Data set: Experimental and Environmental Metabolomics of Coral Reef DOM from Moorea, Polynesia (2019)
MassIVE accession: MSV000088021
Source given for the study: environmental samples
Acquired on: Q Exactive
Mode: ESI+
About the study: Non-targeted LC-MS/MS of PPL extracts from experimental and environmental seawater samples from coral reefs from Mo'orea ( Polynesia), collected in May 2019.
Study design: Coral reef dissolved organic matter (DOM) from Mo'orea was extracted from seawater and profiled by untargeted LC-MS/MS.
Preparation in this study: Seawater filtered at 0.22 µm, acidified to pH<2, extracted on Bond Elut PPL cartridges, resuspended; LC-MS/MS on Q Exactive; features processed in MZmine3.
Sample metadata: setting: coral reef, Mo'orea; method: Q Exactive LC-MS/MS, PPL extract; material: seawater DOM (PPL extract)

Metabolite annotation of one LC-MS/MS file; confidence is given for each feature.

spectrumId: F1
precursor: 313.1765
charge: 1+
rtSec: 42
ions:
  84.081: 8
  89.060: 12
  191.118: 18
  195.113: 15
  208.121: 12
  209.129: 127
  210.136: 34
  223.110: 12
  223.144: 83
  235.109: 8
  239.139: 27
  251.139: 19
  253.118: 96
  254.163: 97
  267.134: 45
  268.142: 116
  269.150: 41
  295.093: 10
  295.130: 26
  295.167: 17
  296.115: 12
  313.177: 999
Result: Tentative composition C15H25N2O5+. Confidence 0.75.

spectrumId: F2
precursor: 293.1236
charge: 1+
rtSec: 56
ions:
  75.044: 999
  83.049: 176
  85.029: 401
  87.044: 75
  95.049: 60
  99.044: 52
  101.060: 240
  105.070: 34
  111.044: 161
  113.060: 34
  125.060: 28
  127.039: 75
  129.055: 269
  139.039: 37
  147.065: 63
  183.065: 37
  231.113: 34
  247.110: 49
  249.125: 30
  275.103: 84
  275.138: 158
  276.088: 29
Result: The ion is C12H21O8+. Confidence 1.00.
Chance of each structure for C12H22O9 [M+H-H2O]+: alpha-Rha-(1->2)-Rha, CC1OC(OC2C(O)OC(C)C(O)C2O)C(O)C(O)C1O 0.06; alpha-Rhap-(1->3)-Rhap, CC1OC(OC2C(O)C(C)OC(O)C2O)C(O)C(O)C1O 0.05; none of these 0.89

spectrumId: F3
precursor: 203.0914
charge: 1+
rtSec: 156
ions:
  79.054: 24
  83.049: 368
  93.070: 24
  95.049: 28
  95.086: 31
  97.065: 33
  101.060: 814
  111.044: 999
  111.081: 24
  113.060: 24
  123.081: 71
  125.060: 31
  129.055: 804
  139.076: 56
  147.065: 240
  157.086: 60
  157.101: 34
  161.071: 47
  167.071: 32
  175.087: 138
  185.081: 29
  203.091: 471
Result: Likely formula C9H14O5 ([M+H]+, ion C9H15O5+). Confidence 0.71.
Chance of each structure: 6-(2,3-dihydroxypropoxy)-6-oxohexanoic acid, O=C(O)CCCCC(=O)OCC(O)CO as [M+H-H2O]+ 0.09; 6-(oxiran-2-ylmethoxy)-6-oxohexanoic acid, O=C(O)CCCCC(=O)OCC1CO1 as [M+H]+ 0.03; O=C1CCCCC(=O)OCC(O)CO1 as [M+H]+ (in silico) 0.03; none of these 0.85

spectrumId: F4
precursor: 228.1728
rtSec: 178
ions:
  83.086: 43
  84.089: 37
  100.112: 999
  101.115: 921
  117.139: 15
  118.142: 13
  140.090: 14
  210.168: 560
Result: No confident match or formula.

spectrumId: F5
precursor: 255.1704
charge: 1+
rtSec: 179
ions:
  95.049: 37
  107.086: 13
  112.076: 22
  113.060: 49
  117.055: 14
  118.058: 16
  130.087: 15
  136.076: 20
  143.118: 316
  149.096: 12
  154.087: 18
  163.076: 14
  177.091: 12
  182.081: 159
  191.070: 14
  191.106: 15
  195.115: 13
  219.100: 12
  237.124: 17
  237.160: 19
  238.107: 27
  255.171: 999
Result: Formula only (level 4): C13H22N2O3, [M+H]+.

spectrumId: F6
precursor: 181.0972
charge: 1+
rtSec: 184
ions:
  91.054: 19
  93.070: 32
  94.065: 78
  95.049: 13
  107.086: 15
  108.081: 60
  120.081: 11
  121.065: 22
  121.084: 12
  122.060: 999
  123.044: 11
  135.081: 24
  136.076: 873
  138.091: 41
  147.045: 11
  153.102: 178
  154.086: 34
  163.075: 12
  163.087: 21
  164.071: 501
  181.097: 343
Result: The ion is C9H13N2O2+. Confidence 0.99.

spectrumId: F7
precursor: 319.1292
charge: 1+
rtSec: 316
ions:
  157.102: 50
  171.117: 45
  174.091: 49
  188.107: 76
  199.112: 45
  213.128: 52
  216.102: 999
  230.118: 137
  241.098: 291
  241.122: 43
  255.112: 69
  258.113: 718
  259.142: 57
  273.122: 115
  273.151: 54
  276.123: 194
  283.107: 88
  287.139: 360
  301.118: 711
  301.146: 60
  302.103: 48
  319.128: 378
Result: The ion is C16H19N2O5+. Confidence 0.98.

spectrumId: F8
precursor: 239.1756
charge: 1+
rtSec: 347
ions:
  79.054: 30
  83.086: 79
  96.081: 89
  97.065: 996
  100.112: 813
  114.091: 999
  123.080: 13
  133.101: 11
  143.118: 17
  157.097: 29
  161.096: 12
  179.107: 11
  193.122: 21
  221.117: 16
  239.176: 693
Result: Likely formula C13H22N2O2 ([M+H]+, ion C13H23N2O2+). Confidence 0.87.
Chance of each structure for C13H22N2O2 [M+H]+: 1-cyclohexyl-3-(4-oxocyclohexyl)urea, O=C1CCC(NC(=O)NC2CCCCC2)CC1 0.27; none of these 0.73
